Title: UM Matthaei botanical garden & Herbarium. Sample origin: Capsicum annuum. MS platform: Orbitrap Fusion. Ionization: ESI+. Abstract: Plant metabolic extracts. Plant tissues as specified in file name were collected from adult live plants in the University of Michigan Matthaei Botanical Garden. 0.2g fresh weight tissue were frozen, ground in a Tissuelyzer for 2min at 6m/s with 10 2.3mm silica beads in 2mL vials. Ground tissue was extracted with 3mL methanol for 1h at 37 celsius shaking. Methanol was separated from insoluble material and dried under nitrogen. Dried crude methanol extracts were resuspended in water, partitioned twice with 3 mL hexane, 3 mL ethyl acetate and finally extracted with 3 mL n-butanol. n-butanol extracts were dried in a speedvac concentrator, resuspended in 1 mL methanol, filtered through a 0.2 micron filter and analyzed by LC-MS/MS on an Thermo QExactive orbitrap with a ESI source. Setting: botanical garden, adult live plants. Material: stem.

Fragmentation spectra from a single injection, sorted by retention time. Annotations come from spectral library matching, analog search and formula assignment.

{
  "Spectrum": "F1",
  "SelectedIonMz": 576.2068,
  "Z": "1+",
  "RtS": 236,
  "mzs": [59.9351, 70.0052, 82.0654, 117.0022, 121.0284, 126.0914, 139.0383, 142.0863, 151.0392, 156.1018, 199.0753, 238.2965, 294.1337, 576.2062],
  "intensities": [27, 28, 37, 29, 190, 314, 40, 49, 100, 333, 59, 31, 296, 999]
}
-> Tentative composition C28H34NO12+. (p = 0.63).
Annotated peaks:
- 82.0654 = C5H8N+
- 121.0284 = C7H5O2+
- 126.0914 = C7H12NO+
- 139.0383 = C7H7O3+
- 142.0863 = C7H12NO2+
- 151.0392 = C8H7O3+
- 156.1018 = C8H14NO2+
- 199.0753 = C13H11O2+
- 294.1337 = C15H20NO5+
- 576.2062 = C28H34NO12+ (precursor)

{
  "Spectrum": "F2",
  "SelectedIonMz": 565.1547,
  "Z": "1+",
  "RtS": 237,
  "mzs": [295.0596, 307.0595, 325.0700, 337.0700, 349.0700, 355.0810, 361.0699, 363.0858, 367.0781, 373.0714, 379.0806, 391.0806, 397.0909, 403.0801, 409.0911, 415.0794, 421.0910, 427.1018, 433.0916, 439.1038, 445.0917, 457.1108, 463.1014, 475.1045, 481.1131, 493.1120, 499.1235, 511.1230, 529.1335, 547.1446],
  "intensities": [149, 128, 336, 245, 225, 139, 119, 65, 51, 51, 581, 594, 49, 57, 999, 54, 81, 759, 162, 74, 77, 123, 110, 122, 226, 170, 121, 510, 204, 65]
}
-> C26H28O14, seen as [M+H]+. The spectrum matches Isoschaftoside, OC1C(CO)OC(c2c(O)c(C3OCC(O)C(O)C3O)c(O)c3c(=O)cc(-c4ccc(O)cc4)oc23)C(O)C1O (MSI level 2). The isomer Schaftoside (O=c1cc(-c2ccc(O)cc2)oc2c(C3OCC(O)C(O)C3O)c(O)c(C3OC(CO)C(O)C(O)C3O)c(O)c12) fits about as well.
Annotated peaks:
- 295.0596 = C17H11O5+
- 307.0595 = C18H11O5+
- 325.0700 = C18H13O6+
- 337.0700 = C19H13O6+
- 355.0810 = C19H15O7+
- 403.0801 = C23H15O7+
- 415.0794 = C24H15O7+
- 421.0910 = C23H17O8+
- 427.1018 = C22H19O9+
- 433.0916 = C24H17O8+
- 445.0917 = C25H17O8+
- 463.1014 = C25H19O9+
- 481.1131 = C25H21O10+ (loss of CH8O4)
- 493.1120 = C26H21O10+ (loss of H8O4)
- 499.1235 = C25H23O11+ (loss of CH6O3)
- 511.1230 = C26H23O11+ (loss of 3 H2O)
- 529.1335 = C26H25O12+ (loss of 2 H2O)

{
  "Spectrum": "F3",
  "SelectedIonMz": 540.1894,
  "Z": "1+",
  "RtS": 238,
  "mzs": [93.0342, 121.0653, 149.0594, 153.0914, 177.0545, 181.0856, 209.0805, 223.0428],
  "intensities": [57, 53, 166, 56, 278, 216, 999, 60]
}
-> Unassigned.

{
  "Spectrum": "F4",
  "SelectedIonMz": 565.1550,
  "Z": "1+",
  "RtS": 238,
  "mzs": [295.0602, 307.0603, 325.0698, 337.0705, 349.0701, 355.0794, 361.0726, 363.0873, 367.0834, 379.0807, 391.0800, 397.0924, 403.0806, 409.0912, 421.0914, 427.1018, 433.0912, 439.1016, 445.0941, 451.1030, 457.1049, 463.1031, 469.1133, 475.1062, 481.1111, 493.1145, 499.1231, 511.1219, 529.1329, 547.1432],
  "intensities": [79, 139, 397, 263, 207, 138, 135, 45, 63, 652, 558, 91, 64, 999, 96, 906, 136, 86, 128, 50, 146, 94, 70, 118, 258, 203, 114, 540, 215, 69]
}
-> Putatively Isoschaftoside (C26H28O14, [M+H]+): O=c1cc(-c2ccc(O)cc2)oc2c(C3OC(CO)C(O)C(O)C3O)c(O)c(C3OCC(O)C(O)C3O)c(O)c12 Alternative with the same formula: Schaftoside (O=c1cc(-c2ccc(O)cc2)oc2c(C3OCC(O)C(O)C3O)c(O)c(C3OC(CO)C(O)C(O)C3O)c(O)c12).
Annotated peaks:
- 295.0602 = C17H11O5+
- 307.0603 = C18H11O5+
- 325.0698 = C18H13O6+
- 337.0705 = C19H13O6+
- 403.0806 = C23H15O7+
- 421.0914 = C23H17O8+
- 427.1018 = C22H19O9+
- 433.0912 = C24H17O8+
- 439.1016 = C23H19O9+
- 463.1031 = C25H19O9+
- 475.1062 = C19H23O14+ (loss of C7H6)
- 481.1111 = C25H21O10+ (loss of CH8O4)
- 499.1231 = C25H23O11+ (loss of CH6O3)
- 511.1219 = C26H23O11+ (loss of 3 H2O)
- 529.1329 = C26H25O12+ (loss of 2 H2O)

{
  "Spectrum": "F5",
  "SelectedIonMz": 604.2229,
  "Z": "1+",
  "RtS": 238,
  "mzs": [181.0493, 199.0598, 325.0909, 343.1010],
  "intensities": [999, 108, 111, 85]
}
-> Ion C26H38NO15+, likely [M+NH4]+ of C26H34O15; structure open. (p = 0.98).
Annotated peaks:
- 181.0493 = C9H9O4+
- 199.0598 = C9H11O5+
- 325.0909 = C15H17O8+
- 343.1010 = C15H19O9+
Possible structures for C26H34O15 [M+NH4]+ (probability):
- 0.45 COc1cc(C(=O)OCC2OC(OC(CO)C(O)c3cc(OC)c(O)c(OC)c3)C(O)C(O)C2O)cc(OC)c1O
- 0.10 COc1cc(C(=O)OCC2OC(Oc3c(OC)cc(C(O)C(O)CO)cc3OC)C(O)C(O)C2O)cc(OC)c1O (in silico)
- 0.45 none of these

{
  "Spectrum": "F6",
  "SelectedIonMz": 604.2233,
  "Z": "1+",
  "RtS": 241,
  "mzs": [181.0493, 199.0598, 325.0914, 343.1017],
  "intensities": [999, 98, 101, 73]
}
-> Ion C26H38NO15+, likely [M+NH4]+ of C26H34O15; structure open. (p = 0.96).
Annotated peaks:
- 181.0493 = C9H9O4+
- 199.0598 = C9H11O5+
- 325.0914 = C15H17O8+
- 343.1017 = C15H19O9+
Possible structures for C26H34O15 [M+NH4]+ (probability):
- 0.45 COc1cc(C(=O)OCC2OC(OC(CO)C(O)c3cc(OC)c(O)c(OC)c3)C(O)C(O)C2O)cc(OC)c1O
- 0.10 COc1cc(C(=O)OCC2OC(Oc3c(OC)cc(C(O)C(O)CO)cc3OC)C(O)C(O)C2O)cc(OC)c1O (in silico)
- 0.45 none of these

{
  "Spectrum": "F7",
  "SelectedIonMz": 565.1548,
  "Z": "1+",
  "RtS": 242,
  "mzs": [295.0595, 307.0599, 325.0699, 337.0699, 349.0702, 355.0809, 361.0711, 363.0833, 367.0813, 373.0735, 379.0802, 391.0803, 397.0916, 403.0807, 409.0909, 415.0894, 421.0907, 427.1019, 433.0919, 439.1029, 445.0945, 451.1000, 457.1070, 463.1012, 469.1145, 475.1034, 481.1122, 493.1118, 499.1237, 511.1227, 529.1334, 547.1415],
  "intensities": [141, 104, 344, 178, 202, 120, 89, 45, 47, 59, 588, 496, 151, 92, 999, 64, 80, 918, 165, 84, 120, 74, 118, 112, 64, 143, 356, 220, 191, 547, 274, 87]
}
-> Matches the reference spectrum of Isoschaftoside. Formula C26H28O14, ion [M+H]+, structure O=c1cc(-c2ccc(O)cc2)oc2c(C3OC(CO)C(O)C(O)C3O)c(O)c(C3OCC(O)C(O)C3O)c(O)c12. The spectrum does not separate it from Schaftoside (O=c1cc(-c2ccc(O)cc2)oc2c(C3OCC(O)C(O)C3O)c(O)c(C3OC(CO)C(O)C(O)C3O)c(O)c12).
Annotated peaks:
- 295.0595 = C17H11O5+
- 307.0599 = C18H11O5+
- 325.0699 = C18H13O6+
- 337.0699 = C19H13O6+
- 355.0809 = C19H15O7+
- 367.0813 = C20H15O7+
- 397.0916 = C21H17O8+
- 403.0807 = C23H15O7+
- 421.0907 = C23H17O8+
- 427.1019 = C22H19O9+
- 433.0919 = C24H17O8+
- 439.1029 = C23H19O9+
- 463.1012 = C25H19O9+
- 475.1034 = C26H19O9+ (loss of H10O5)
- 481.1122 = C25H21O10+ (loss of CH8O4)
- 493.1118 = C26H21O10+ (loss of H8O4)
- 499.1237 = C25H23O11+ (loss of CH6O3)
- 511.1227 = C26H23O11+ (loss of 3 H2O)
- 529.1334 = C26H25O12+ (loss of 2 H2O)

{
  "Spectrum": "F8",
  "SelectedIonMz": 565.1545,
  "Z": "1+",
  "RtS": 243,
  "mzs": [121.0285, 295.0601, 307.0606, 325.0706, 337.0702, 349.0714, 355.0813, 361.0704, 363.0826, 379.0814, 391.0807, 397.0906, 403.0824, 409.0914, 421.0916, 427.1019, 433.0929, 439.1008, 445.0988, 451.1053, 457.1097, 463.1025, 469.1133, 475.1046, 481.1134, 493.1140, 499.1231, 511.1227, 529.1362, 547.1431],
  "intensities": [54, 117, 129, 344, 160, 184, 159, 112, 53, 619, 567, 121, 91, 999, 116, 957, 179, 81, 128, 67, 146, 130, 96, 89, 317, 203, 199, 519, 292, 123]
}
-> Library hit: Isoschaftoside; C26H28O14; [M+H]+; OC1C(c2c(O)c(C3OCC(O)C(O)C3O)c(O)c3c(=O)cc(-c4ccc(O)cc4)oc23)OC(CO)C(O)C1O. Alternative with the same formula: Schaftoside (O=c1cc(-c2ccc(O)cc2)oc2c(C3OCC(O)C(O)C3O)c(O)c(C3OC(CO)C(O)C(O)C3O)c(O)c12).
Annotated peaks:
- 295.0601 = C17H11O5+
- 307.0606 = C18H11O5+
- 325.0706 = C18H13O6+
- 337.0702 = C19H13O6+
- 355.0813 = C19H15O7+
- 397.0906 = C21H17O8+
- 421.0916 = C23H17O8+
- 427.1019 = C22H19O9+
- 433.0929 = C24H17O8+
- 439.1008 = C23H19O9+
- 445.0988 = C18H21O13+
- 463.1025 = C25H19O9+
- 469.1133 = C24H21O10+ (loss of C2H8O4)
- 481.1134 = C25H21O10+ (loss of CH8O4)
- 493.1140 = C26H21O10+ (loss of H8O4)
- 499.1231 = C25H23O11+ (loss of CH6O3)
- 511.1227 = C26H23O11+ (loss of 3 H2O)

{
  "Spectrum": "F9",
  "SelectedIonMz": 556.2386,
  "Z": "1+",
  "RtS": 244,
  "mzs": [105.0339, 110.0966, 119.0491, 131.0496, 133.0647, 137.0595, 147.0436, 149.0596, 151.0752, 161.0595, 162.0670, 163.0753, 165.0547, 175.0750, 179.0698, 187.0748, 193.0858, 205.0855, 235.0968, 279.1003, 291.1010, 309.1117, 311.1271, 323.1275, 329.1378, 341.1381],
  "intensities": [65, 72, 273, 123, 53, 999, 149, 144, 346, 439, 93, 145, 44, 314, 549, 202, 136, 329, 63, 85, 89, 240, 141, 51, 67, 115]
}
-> The ion is C26H38NO12+. (p = 1.00).
Annotated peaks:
- 105.0339 = C7H5O+
- 119.0491 = C8H7O+
- 131.0496 = C9H7O+
- 133.0647 = C9H9O+
- 137.0595 = C8H9O2+
- 147.0436 = C9H7O2+
- 149.0596 = C9H9O2+
- 151.0752 = C9H11O2+
- 161.0595 = C10H9O2+
- 163.0753 = C10H11O2+
- 165.0547 = C9H9O3+
- 175.0750 = C11H11O2+
- 179.0698 = C10H11O3+
- 187.0748 = C12H11O2+
- 193.0858 = C11H13O3+
- 205.0855 = C12H13O3+
- 235.0968 = C13H15O4+
- 291.1010 = C19H15O3+
- 329.1378 = C19H21O5+

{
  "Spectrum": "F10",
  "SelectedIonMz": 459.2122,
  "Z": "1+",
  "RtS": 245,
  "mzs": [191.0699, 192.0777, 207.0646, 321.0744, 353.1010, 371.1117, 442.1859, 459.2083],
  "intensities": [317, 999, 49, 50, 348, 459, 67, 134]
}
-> Tentative composition C24H31N2O7+. (p = 0.69).
Annotated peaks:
- 191.0699 = C11H11O3+
- 192.0777 = C11H12O3+•
- 207.0646 = C11H11O4+
- 371.1117 = C20H19O7+ (loss of C4H12N2)
- 442.1859 = C24H28NO7+ (loss of NH3)
- 459.2083 = C24H31N2O7+ (precursor)

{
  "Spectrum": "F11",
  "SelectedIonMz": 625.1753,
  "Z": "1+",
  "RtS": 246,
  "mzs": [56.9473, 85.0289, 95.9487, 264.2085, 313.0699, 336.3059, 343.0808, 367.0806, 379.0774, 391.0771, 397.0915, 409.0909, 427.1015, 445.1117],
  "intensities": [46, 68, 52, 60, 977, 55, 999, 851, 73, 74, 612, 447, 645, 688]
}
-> The ion is C28H33O16+. (p = 1.00).
Annotated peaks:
- 85.0289 = C4H5O2+
- 313.0699 = C17H13O6+
- 343.0808 = C18H15O7+
- 367.0806 = C20H15O7+
- 397.0915 = C21H17O8+
- 427.1015 = C22H19O9+
- 445.1117 = C22H21O10+

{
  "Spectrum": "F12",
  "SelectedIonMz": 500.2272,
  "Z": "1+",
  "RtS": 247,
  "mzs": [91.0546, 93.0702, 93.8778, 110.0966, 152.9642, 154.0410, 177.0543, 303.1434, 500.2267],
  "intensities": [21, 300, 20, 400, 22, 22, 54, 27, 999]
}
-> Tentative composition C27H34NO8+. (p = 0.68).
Annotated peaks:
- 91.0546 = C7H7+
- 93.0702 = C7H9+
- 110.0966 = C7H12N+
- 177.0543 = C10H9O3+
- 303.1434 = C14H23O7+
- 500.2267 = C27H34NO8+ (precursor)

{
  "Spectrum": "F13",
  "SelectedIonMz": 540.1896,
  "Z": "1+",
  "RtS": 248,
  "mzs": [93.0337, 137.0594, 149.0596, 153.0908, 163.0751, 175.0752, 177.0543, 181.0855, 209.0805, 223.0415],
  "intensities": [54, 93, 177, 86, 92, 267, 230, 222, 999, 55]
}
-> Unassigned.

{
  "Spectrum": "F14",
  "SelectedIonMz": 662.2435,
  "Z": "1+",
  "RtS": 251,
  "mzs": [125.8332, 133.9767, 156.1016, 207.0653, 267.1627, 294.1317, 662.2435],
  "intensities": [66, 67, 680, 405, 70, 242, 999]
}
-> No annotation.

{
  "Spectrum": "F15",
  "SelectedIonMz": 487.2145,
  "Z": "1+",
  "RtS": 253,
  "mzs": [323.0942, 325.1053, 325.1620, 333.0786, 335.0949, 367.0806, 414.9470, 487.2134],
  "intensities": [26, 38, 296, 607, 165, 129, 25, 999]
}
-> Ion C21H36NaO11+, likely [M+Na]+ of C21H36O11; structure open. (p = 0.95).
Annotated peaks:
- 323.0942 = C10H20NaO10+
- 325.1620 = C15H26NaO6+
- 333.0786 = C11H18NaO10+
- 335.0949 = C11H20NaO10+
- 487.2134 = C21H36NaO11+ (precursor)
Possible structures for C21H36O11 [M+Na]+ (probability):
- 0.10 C=CC(C)(CCC=C(C)CO)OC1OC(COC2OCC(O)C(O)C2O)C(O)C(O)C1O
- 0.90 none of these

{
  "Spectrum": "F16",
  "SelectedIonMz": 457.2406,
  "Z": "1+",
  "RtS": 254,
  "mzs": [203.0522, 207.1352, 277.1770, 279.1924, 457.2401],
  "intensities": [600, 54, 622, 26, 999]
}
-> Ion C21H38NaO9+, likely [M+Na]+ of C21H38O9; structure open. Likely class: Prenol lipids. (p = 0.99).
Annotated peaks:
- 203.0522 = C6H12NaO6+
- 207.1352 = C11H20NaO2+
- 277.1770 = C15H26NaO3+
- 279.1924 = C15H28NaO3+
- 457.2401 = C21H38NaO9+ (precursor)

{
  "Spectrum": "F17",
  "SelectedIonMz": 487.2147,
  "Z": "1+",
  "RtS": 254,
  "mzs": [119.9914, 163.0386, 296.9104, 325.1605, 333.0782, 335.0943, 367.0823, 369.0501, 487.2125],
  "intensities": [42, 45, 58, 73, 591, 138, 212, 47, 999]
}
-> Ion C21H36NaO11+, likely [M+Na]+ of C21H36O11; structure open. (p = 0.94).
Annotated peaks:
- 163.0386 = C9H7O3+
- 333.0782 = C11H18NaO10+
- 335.0943 = C11H20NaO10+
- 487.2125 = C21H36NaO11+ (precursor)
Possible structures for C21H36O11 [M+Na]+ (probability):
- 0.10 C=CC(C)(CCC=C(C)CO)OC1OC(COC2OCC(O)C(O)C2O)C(O)C(O)C1O
- 0.90 none of these

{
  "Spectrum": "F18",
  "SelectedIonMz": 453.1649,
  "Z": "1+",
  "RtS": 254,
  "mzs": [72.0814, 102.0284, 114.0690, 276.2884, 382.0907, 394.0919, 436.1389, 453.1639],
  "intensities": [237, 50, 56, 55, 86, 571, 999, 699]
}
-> Formula only (level 4): ion C24H25N2O7+; adduct uncertain.
Annotated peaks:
- 72.0814 = C4H10N+
- 382.0907 = C20H16NO7+ (loss of C4H9N)
- 394.0919 = C21H16NO7+ (loss of C3H9N)
- 436.1389 = C24H22NO7+ (loss of NH3)
- 453.1639 = C24H25N2O7+ (precursor)
